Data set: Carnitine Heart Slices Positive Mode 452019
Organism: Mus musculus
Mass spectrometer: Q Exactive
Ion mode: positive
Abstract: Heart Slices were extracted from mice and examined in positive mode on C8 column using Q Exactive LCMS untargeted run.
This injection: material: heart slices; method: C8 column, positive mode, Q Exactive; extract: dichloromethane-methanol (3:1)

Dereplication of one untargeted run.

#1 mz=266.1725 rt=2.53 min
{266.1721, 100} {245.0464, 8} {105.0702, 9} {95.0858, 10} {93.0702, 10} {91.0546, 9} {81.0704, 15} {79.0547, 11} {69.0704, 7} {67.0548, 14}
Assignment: The ion is C13H25NNaO3+. Another ion of the same compound would help confirm this. Confidence 0.96.
Fragment ions: m/z 266.1721 C13H25NNaO3+ (precursor); m/z 105.0702 C8H9+ (loss of C5H16NNaO3); m/z 95.0858 C7H11+ (loss of C6H14NNaO3); m/z 93.0702 C7H9+ (loss of C6H16NNaO3); m/z 91.0546 C7H7+ (loss of C6H18NNaO3); m/z 81.0704 C6H9+ (loss of C7H16NNaO3); m/z 79.0547 C6H7+ (loss of C7H18NNaO3); m/z 69.0704 C5H9+ (loss of C8H16NNaO3); m/z 67.0548 C5H7+ (loss of C8H18NNaO3)

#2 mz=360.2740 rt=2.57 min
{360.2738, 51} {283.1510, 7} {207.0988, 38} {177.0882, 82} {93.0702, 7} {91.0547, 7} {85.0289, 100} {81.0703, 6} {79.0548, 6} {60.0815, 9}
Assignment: Fragments are those of a acylcarnitine. Mass fits CAR 12:0;O, C19H37NO5, as [M+H]+.
Fragment ions: m/z 360.2738 C19H38NO5+ (precursor); m/z 93.0702 C7H9+; m/z 91.0547 C7H7+; m/z 85.0289 C4H5O2+; m/z 81.0703 C6H9+; m/z 79.0548 C6H7+; m/z 60.0815 C3H10N+

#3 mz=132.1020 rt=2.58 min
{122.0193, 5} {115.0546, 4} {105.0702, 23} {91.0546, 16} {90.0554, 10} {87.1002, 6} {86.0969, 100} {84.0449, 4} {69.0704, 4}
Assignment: Ion C6H14NO2+, likely [M+H]+ of C6H13NO2; structure open. Likely class: Carboxylic acids and derivatives. Confidence 0.98.
Chance of each structure for C6H13NO2 [M+H]+: Leucine, CC(C)CC(N)C(=O)O (15%); Isoleucine, CCC(C)C(N)C(=O)O (4%); Norleucine, CCCCC(N)C(=O)O (4%); none of these (77%)
Fragment ions: m/z 90.0554 C3H8NO2+ (loss of C3H6); m/z 86.0969 C5H12N+ (loss of CH2O2); m/z 84.0449 C4H6NO+ (loss of C2H8O); m/z 69.0704 C5H9+ (loss of CH5NO2)

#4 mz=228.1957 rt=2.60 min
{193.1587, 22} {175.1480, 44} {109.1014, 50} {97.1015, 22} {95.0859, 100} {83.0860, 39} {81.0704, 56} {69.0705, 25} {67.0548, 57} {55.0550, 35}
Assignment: The ion is C13H26NO2+. Confidence 1.00.
Fragment ions: m/z 193.1587 C13H21O+ (loss of H2O + NH3); m/z 175.1480 C13H19+ (loss of 2 H2O + NH3); m/z 109.1014 C8H13+ (loss of C5H13NO2); m/z 97.1015 C7H13+ (loss of C6H13NO2); m/z 95.0859 C7H11+ (loss of C6H15NO2); m/z 83.0860 C6H11+ (loss of C7H15NO2); m/z 81.0704 C6H9+ (loss of C7H17NO2); m/z 69.0705 C5H9+ (loss of C8H17NO2); m/z 67.0548 C5H7+ (loss of C8H19NO2); m/z 55.0550 C4H7+ (loss of C9H19NO2)

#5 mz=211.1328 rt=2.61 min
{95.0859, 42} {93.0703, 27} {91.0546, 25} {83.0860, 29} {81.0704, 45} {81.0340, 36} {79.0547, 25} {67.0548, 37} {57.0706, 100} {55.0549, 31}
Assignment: The ion is C12H19O3+. Confidence 1.00.
Fragment ions: m/z 95.0859 C7H11+ (loss of C5H8O3); m/z 93.0703 C7H9+ (loss of C5H10O3); m/z 91.0546 C7H7+ (loss of C5H12O3); m/z 83.0860 C6H11+ (loss of C6H8O3); m/z 81.0704 C6H9+ (loss of C6H10O3); m/z 81.0340 C5H5O+ (loss of C7H14O2); m/z 79.0547 C6H7+ (loss of C6H12O3); m/z 67.0548 C5H7+ (loss of C7H12O3); m/z 57.0706 C4H9+ (loss of C8H10O3); m/z 55.0549 C4H7+ (loss of C8H12O3)

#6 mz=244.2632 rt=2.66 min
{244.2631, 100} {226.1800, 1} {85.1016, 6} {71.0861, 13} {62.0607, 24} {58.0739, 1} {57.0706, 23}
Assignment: The ion is C15H34NO+. Confidence 1.00.
Fragment ions: m/z 244.2631 C15H34NO+ (precursor); m/z 85.1016 C6H13+ (loss of C9H21NO); m/z 71.0861 C5H11+ (loss of C10H23NO); m/z 62.0607 C2H8NO+ (loss of C13H26); m/z 57.0706 C4H9+ (loss of C11H25NO)

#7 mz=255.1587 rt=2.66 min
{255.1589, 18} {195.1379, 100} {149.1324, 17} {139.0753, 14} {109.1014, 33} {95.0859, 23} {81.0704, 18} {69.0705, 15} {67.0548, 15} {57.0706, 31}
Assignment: The ion is C14H23O4+. Confidence 0.99.
Fragment ions: m/z 255.1589 C14H23O4+ (precursor); m/z 195.1379 C12H19O2+ (loss of C2H4O2); m/z 149.1324 C11H17+ (loss of C3H6O4); m/z 139.0753 C8H11O2+ (loss of C6H12O2); m/z 109.1014 C8H13+ (loss of C6H10O4); m/z 95.0859 C7H11+ (loss of C7H12O4); m/z 81.0704 C6H9+ (loss of C8H14O4); m/z 69.0705 C5H9+ (loss of C9H14O4); m/z 67.0548 C5H7+ (loss of C9H16O4); m/z 57.0706 C4H9+ (loss of C10H14O4)

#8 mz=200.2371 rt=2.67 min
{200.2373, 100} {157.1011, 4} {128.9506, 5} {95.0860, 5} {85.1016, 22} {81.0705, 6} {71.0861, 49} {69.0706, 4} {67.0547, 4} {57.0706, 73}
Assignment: The ion is C13H30N+. Confidence 0.99.
Fragment ions: m/z 200.2373 C13H30N+ (precursor); m/z 85.1016 C6H13+ (loss of C7H17N); m/z 71.0861 C5H11+ (loss of C8H19N); m/z 69.0706 C5H9+ (loss of C8H21N); m/z 57.0706 C4H9+ (loss of C9H21N)

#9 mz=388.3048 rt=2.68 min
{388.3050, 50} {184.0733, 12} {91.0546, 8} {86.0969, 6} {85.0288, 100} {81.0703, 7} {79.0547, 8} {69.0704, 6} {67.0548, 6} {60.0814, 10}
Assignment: CAR 14:0;O, C21H41NO5, [M+H]+; acylcarnitine by its class-specific fragments.
Fragment ions: m/z 388.3050 C21H42NO5+ (precursor); m/z 184.0733 C9H12O4+•; m/z 91.0546 C7H7+; m/z 86.0969 C5H12N+; m/z 85.0288 C4H5O2+; m/z 81.0703 C6H9+; m/z 79.0547 C6H7+; m/z 69.0704 C5H9+; m/z 67.0548 C5H7+; m/z 60.0814 C3H10N+

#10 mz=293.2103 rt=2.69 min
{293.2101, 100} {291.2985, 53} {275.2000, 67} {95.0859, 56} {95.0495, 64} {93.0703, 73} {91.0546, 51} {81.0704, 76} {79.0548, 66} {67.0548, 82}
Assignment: The ion is C18H29O3+. Likely class: Fatty Acyls. Confidence 1.00.
Fragment ions: m/z 293.2101 C18H29O3+ (precursor); m/z 95.0859 C7H11+ (loss of C11H18O3); m/z 95.0495 C6H7O+ (loss of C12H22O2); m/z 93.0703 C7H9+; m/z 91.0546 C7H7+; m/z 81.0704 C6H9+; m/z 79.0548 C6H7+; m/z 67.0548 C5H7+

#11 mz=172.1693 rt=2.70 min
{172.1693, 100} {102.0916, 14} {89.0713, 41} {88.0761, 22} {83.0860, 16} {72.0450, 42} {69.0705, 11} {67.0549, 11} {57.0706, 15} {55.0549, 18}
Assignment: Ion C10H22NO+, likely [M+H]+ of C10H21NO; structure open. Confidence 0.91.
Chance of each structure for C10H21NO [M+H]+: Decanamide, CCCCCCCCCC(N)=O (13%); none of these (87%)
Fragment ions: m/z 172.1693 C10H22NO+ (precursor); m/z 102.0916 C5H12NO+ (loss of C5H10); m/z 88.0761 C4H10NO+ (loss of C6H12); m/z 83.0860 C6H11+ (loss of C4H11NO); m/z 72.0450 C3H6NO+ (loss of C7H16); m/z 69.0705 C5H9+ (loss of C5H13NO); m/z 67.0549 C5H7+ (loss of C5H15NO); m/z 57.0706 C4H9+ (loss of C6H13NO); m/z 55.0549 C4H7+ (loss of C6H15NO)

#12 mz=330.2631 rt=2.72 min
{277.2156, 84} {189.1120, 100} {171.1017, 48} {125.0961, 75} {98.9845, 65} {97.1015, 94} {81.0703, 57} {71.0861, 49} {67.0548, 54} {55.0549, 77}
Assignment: The ion is C18H36NO4+. Confidence 0.99.
Fragment ions: m/z 189.1120 C9H17O4+ (loss of C9H19N); m/z 171.1017 C9H15O3+ (loss of C9H21NO); m/z 125.0961 C8H13O+; m/z 97.1015 C7H13+; m/z 81.0703 C6H9+; m/z 71.0861 C5H11+; m/z 67.0548 C5H7+; m/z 55.0549 C4H7+
